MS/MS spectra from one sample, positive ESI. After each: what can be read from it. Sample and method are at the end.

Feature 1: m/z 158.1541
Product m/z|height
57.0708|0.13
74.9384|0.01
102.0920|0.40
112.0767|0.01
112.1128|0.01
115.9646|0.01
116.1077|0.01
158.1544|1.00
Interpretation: C9H20NO+; most likely C9H19NO as [M+H]+. No structure assigned. (p = 0.98). Retention time: 2.7 min.
Peak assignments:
  m/z 158.1544 precursor
  m/z 102.0920 C5H12NO+ loss of C4H8
  m/z 57.0708 C4H9+

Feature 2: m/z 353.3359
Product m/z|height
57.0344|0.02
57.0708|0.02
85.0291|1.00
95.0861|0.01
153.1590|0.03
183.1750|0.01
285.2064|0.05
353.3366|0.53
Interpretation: Unknown. Retention time: 2.7 min.

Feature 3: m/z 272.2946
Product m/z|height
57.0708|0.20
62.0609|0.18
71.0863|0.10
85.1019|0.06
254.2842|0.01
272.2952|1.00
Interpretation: C17H38NO+; most likely C17H37NO as [M+H]+. No structure assigned. (p = 0.99). Retention time: 2.8 min.
Peak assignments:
  m/z 272.2952 precursor
  m/z 85.1019 C6H13+
  m/z 71.0863 C5H11+
  m/z 62.0609 C2H8NO+
  m/z 57.0708 C4H9+
Possible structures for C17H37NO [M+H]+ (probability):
  CCCCCCCCCCCCCC(C)NCCO (in silico) (0.12)
  2-pentadecoxyethanamine, CCCCCCCCCCCCCCCOCCN (0.10)
  something else (0.78)

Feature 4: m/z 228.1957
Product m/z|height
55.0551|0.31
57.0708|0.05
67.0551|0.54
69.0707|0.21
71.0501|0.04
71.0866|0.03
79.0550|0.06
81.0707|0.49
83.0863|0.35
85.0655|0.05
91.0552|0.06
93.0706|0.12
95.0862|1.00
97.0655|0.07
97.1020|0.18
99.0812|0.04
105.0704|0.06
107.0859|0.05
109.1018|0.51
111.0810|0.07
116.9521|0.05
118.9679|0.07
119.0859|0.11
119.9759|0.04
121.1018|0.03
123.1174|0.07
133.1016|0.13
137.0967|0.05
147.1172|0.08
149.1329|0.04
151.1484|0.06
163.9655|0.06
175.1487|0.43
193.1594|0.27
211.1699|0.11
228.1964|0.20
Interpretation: The ion is C13H26NO2+. (p = 0.97). Retention time: 2.7 min.
Peak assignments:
  m/z 228.1964 precursor
  m/z 211.1699 C13H23O2+ loss of NH3
  m/z 193.1594 C13H21O+ loss of H2O + NH3
  m/z 175.1487 C13H19+ loss of 2 H2O + NH3
  m/z 151.1484 C11H19+ loss of C2H7NO2
  m/z 149.1329 C11H17+ loss of C2H9NO2
  m/z 147.1172 C11H15+ loss of C2H11NO2
  m/z 133.1016 C10H13+ loss of C3H13NO2
  m/z 123.1174 C9H15+
  m/z 119.0859 C9H11+
  m/z 111.0810 C7H11O+
  m/z 109.1018 C8H13+
  m/z 107.0859 C8H11+
  m/z 105.0704 C8H9+
  m/z 99.0812 C6H11O+
  m/z 97.1020 C7H13+
  m/z 97.0655 C6H9O+
  m/z 95.0862 C7H11+
  m/z 93.0706 C7H9+
  m/z 91.0552 C7H7+
  m/z 85.0655 C5H9O+
  m/z 83.0863 C6H11+
  m/z 81.0707 C6H9+
  m/z 79.0550 C6H7+
  m/z 71.0501 C4H7O+
  m/z 69.0707 C5H9+
  m/z 67.0551 C5H7+
  m/z 57.0708 C4H9+
  m/z 55.0551 C4H7+

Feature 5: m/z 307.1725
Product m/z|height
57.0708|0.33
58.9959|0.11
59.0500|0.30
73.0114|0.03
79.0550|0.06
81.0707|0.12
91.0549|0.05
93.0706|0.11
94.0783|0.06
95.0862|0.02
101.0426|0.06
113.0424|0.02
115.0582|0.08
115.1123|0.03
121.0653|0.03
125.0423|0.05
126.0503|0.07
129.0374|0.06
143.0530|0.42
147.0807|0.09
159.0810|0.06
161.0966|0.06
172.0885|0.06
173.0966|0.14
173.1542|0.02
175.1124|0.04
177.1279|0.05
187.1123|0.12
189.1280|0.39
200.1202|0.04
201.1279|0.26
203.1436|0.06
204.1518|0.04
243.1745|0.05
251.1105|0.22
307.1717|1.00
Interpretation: Unassigned. Retention time: 2.8 min.

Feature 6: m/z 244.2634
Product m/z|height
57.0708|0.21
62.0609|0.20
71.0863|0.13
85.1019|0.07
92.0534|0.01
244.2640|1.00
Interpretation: C15H34NO+; most likely C15H33NO as [M+H]+. No structure assigned. (p = 0.99). Retention time: 2.7 min.
Peak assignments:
  m/z 244.2640 precursor
  m/z 85.1019 C6H13+
  m/z 71.0863 C5H11+
  m/z 62.0609 C2H8NO+
  m/z 57.0708 C4H9+
Possible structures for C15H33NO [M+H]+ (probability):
  2-(tridecan-2-ylamino)ethanol, CCCCCCCCCCCC(C)NCCO (0.16)
  something else (0.84)

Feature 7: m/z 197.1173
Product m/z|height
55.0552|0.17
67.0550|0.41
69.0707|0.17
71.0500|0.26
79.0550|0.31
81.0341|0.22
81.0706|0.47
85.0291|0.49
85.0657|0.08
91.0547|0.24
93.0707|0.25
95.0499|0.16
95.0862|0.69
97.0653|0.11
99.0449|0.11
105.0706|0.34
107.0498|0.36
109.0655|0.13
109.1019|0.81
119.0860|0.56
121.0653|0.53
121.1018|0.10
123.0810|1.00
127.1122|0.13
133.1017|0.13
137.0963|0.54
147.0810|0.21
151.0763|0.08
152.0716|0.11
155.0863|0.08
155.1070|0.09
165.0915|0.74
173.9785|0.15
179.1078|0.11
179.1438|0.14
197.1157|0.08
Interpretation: The ion is C11H17O3+. (p = 1.00). Retention time: 2.7 min.
Peak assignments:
  m/z 179.1078 C11H15O2+ loss of H2O
  m/z 165.0915 C10H13O2+ loss of CH4O
  m/z 155.1070 C9H15O2+ loss of C2H2O
  m/z 151.0763 C9H11O2+ loss of C2H6O
  m/z 147.0810 C10H11O+ loss of CH6O2
  m/z 137.0963 C9H13O+ loss of C2H4O2
  m/z 133.1017 C10H13+ loss of CH2O2 + H2O
  m/z 127.1122 C8H15O+ loss of C3H2O2
  m/z 123.0810 C8H11O+ loss of C3H6O2
  m/z 121.1018 C9H13+ loss of C2H4O3
  m/z 121.0653 C8H9O+ loss of C3H8O2
  m/z 119.0860 C9H11+ loss of C2H6O3
  m/z 109.1019 C8H13+ loss of C3H4O3
  m/z 109.0655 C7H9O+ loss of C4H8O2
  m/z 107.0498 C7H7O+ loss of C4H10O2
  m/z 105.0706 C8H9+ loss of C3H8O3
  m/z 99.0449 C5H7O2+ loss of C6H10O
  m/z 97.0653 C6H9O+
  m/z 95.0862 C7H11+
  m/z 95.0499 C6H7O+
  m/z 93.0707 C7H9+
  m/z 91.0547 C7H7+
  m/z 85.0657 C5H9O+
  m/z 85.0291 C4H5O2+
  m/z 81.0706 C6H9+
  m/z 81.0341 C5H5O+
  m/z 79.0550 C6H7+
  m/z 71.0500 C4H7O+
  m/z 69.0707 C5H9+
  m/z 67.0550 C5H7+
  m/z 55.0552 C4H7+

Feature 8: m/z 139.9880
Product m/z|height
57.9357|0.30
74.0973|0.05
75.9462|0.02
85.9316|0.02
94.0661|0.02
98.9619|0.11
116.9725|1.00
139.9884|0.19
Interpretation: Unknown. Retention time: 2.8 min.

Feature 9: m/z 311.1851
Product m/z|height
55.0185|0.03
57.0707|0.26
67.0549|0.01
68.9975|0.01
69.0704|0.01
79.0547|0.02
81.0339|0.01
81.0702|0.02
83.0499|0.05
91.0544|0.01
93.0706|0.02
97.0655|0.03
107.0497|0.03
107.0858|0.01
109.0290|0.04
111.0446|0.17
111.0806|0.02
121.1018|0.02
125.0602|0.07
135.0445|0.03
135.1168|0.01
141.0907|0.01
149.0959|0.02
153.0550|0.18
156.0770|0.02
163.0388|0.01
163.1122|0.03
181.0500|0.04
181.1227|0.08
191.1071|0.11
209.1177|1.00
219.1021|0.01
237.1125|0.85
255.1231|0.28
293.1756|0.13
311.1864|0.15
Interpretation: The ion is C17H27O5+. (p = 0.99). Retention time: 2.8 min.
Peak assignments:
  m/z 311.1864 precursor
  m/z 293.1756 C17H25O4+ loss of H2O
  m/z 255.1231 C13H19O5+ loss of C4H8
  m/z 237.1125 C13H17O4+ loss of C4H10O
  m/z 209.1177 C12H17O3+
  m/z 191.1071 C12H15O2+
  m/z 181.1227 C11H17O2+
  m/z 181.0500 C9H9O4+
  m/z 153.0550 C8H9O3+
  m/z 125.0602 C7H9O2+
  m/z 111.0446 C6H7O2+
  m/z 109.0290 C6H5O2+
  m/z 83.0499 C5H7O+
  m/z 57.0707 C4H9+

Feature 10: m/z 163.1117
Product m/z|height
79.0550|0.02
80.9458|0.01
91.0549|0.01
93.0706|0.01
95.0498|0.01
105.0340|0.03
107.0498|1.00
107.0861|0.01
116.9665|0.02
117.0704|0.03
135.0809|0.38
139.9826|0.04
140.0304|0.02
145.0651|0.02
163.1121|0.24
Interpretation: The ion is C11H15O+. (p = 1.00). Retention time: 2.7 min.
Peak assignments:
  m/z 163.1121 precursor
  m/z 135.0809 C9H11O+ loss of C2H4
  m/z 107.0498 C7H7O+ loss of C4H8

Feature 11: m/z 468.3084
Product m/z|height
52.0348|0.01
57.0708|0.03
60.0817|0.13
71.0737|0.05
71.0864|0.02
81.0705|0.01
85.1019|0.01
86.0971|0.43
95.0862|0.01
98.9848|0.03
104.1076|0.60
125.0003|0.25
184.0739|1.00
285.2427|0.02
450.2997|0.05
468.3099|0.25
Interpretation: LPC 14:0, C22H46NO7P, [M+H]+; lysophosphatidylcholine by its class-specific fragments. Branching and the place of the chain on the backbone are not determined. Retention time: 2.8 min.
Peak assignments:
  m/z 468.3099 precursor
  m/z 450.2997 C22H45NO6P+ loss of H2O
  m/z 184.0739 C5H15NO4P+
  m/z 125.0003 C2H6O4P+
  m/z 104.1076 C5H14NO+
  m/z 86.0971 C5H12N+
  m/z 60.0817 C3H10N+

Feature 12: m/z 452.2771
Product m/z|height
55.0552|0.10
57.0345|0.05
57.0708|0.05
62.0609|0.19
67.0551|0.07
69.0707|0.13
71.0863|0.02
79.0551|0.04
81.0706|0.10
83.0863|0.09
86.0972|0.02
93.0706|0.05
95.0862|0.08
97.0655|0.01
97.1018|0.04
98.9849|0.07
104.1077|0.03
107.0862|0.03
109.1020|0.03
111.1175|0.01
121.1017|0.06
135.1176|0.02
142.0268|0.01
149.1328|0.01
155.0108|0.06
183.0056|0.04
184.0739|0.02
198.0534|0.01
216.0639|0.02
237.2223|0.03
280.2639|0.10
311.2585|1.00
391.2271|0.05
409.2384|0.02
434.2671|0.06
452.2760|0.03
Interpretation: Level 3: LPE 16:1 | C21H42NO7P | [M+H]+. Retention time: 2.8 min.
Peak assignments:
  m/z 452.2760 precursor
  m/z 391.2271 C19H36O6P+ loss of C2H7NO
  m/z 155.0108 C3H8O5P+
  m/z 121.1017 C9H13+
  m/z 98.9849 H4O4P+
  m/z 97.1018 C7H13+
  m/z 95.0862 C7H11+
  m/z 93.0706 C7H9+
  m/z 83.0863 C6H11+
  m/z 81.0706 C6H9+
  m/z 79.0551 C6H7+
  m/z 69.0707 C5H9+
  m/z 67.0551 C5H7+
  m/z 62.0609 C2H8NO+
  m/z 57.0708 C4H9+
  m/z 57.0345 C3H5O+
  m/z 55.0552 C4H7+

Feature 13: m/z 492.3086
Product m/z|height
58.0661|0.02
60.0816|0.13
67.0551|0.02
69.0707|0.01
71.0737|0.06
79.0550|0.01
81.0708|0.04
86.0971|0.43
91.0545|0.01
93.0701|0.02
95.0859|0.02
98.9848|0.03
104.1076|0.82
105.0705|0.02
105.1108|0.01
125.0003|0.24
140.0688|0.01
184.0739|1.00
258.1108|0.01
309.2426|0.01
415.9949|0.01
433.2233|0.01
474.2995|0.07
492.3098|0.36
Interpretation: [M+H]+ of LPC 16:2, C24H46NO7P (rule-based lipid annotation). Retention time: 2.8 min.
Peak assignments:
  m/z 492.3098 precursor
  m/z 474.2995 C24H45NO6P+ loss of H2O
  m/z 184.0739 C5H15NO4P+
  m/z 125.0003 C2H6O4P+
  m/z 104.1076 C5H14NO+
  m/z 86.0971 C5H12N+
  m/z 60.0816 C3H10N+

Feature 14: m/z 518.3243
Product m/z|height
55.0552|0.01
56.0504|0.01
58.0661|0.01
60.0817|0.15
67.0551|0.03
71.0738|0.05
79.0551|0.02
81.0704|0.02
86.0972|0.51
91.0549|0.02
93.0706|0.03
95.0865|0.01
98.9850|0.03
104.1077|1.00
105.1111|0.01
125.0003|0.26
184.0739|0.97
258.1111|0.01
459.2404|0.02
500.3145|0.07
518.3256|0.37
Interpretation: The ion is C24H50NNaO7P+. Class: Glycerophospholipids. Another ion of the same compound would help confirm this. (p = 0.93). Retention time: 2.8 min.
Peak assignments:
  m/z 518.3256 precursor
  m/z 500.3145 C24H48NNaO6P+ loss of H2O
  m/z 104.1077 C5H14NO+
  m/z 86.0972 C5H12N+
  m/z 60.0817 C3H10N+

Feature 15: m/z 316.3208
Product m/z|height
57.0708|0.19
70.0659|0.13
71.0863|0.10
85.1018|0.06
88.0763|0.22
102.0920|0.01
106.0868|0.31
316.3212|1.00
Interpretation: The ion is C19H42NO2+. (p = 1.00). Retention time: 2.8 min.
Peak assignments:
  m/z 316.3212 precursor
  m/z 85.1018 C6H13+
  m/z 71.0863 C5H11+
  m/z 57.0708 C4H9+

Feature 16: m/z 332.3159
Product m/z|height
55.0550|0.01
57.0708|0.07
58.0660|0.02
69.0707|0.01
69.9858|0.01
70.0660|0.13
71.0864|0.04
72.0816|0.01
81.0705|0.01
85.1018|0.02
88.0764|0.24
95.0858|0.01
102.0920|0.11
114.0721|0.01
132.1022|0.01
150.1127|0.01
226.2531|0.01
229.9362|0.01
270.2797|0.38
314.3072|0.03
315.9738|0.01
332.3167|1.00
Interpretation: C19H42NO3+; most likely C19H41NO3 as [M+H]+. No structure assigned. Class: Organonitrogen compounds. (p = 0.92). Retention time: 2.7 min.
Peak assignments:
  m/z 332.3167 precursor
  m/z 314.3072 C19H40NO2+ loss of H2O
  m/z 270.2797 C17H36NO+ loss of C2H6O2
  m/z 102.0920 C5H12NO+
  m/z 88.0764 C4H10NO+
  m/z 85.1018 C6H13+
  m/z 71.0864 C5H11+
  m/z 70.0660 C4H8N+
  m/z 58.0660 C3H8N+
  m/z 57.0708 C4H9+
Possible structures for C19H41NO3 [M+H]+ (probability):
  CCCCCCCCCCCCCN(CCO)CCOCCO (in silico) (0.20)
  something else (0.80)

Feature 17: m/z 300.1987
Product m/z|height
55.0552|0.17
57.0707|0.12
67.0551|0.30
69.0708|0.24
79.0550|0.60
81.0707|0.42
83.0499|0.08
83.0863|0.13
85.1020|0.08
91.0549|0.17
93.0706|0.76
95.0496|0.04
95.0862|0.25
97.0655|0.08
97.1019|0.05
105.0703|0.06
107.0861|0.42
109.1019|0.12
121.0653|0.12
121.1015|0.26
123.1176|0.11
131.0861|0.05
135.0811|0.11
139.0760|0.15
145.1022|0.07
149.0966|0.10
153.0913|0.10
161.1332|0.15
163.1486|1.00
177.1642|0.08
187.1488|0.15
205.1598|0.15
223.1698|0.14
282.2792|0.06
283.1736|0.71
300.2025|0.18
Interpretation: The ion is C16H30NO2S+. (p = 0.93). Retention time: 2.7 min.
Peak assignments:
  m/z 300.2025 precursor
  m/z 283.1736 C16H27O2S+ loss of NH3
  m/z 223.1698 C14H23O2+ loss of C2H7NS
  m/z 205.1598 C14H21O+ loss of C2H9NOS
  m/z 187.1488 C14H19+
  m/z 177.1642 C13H21+
  m/z 163.1486 C12H19+
  m/z 161.1332 C12H17+
  m/z 153.0913 C9H13O2+
  m/z 149.0966 C10H13O+
  m/z 145.1022 C11H13+
  m/z 139.0760 C8H11O2+
  m/z 135.0811 C9H11O+
  m/z 131.0861 C10H11+
  m/z 123.1176 C9H15+
  m/z 121.1015 C9H13+
  m/z 121.0653 C8H9O+
  m/z 109.1019 C8H13+
  m/z 107.0861 C8H11+
  m/z 105.0703 C8H9+
  m/z 97.1019 C7H13+
  m/z 97.0655 C6H9O+
  m/z 95.0862 C7H11+
  m/z 95.0496 C6H7O+
  m/z 93.0706 C7H9+
  m/z 91.0549 C7H7+
  m/z 85.1020 C6H13+
  m/z 83.0863 C6H11+
  m/z 83.0499 C5H7O+
  m/z 81.0707 C6H9+
  m/z 79.0550 C6H7+
  m/z 69.0708 C5H9+
  m/z 67.0551 C5H7+
  m/z 57.0707 C4H9+
  m/z 55.0552 C4H7+

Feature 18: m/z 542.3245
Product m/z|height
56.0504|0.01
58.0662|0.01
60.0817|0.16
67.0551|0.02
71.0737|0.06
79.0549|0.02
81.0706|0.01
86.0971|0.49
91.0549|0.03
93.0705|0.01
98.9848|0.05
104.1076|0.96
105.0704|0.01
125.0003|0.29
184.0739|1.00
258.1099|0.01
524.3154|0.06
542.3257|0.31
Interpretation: The ion is C26H50NNaO7P+. Another ion of the same compound would help confirm this. (p = 0.95). Retention time: 2.8 min.
Peak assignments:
  m/z 542.3257 precursor
  m/z 524.3154 C26H48NNaO6P+ loss of H2O
  m/z 104.1076 C5H14NO+
  m/z 86.0971 C5H12N+
  m/z 60.0817 C3H10N+

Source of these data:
Instrument: Q Exactive Plus
Preparation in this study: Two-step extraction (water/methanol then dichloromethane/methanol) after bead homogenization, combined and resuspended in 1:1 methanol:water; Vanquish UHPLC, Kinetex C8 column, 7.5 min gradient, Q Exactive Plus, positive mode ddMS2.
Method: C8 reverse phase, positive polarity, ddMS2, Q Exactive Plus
Run type: pooled QC
Study: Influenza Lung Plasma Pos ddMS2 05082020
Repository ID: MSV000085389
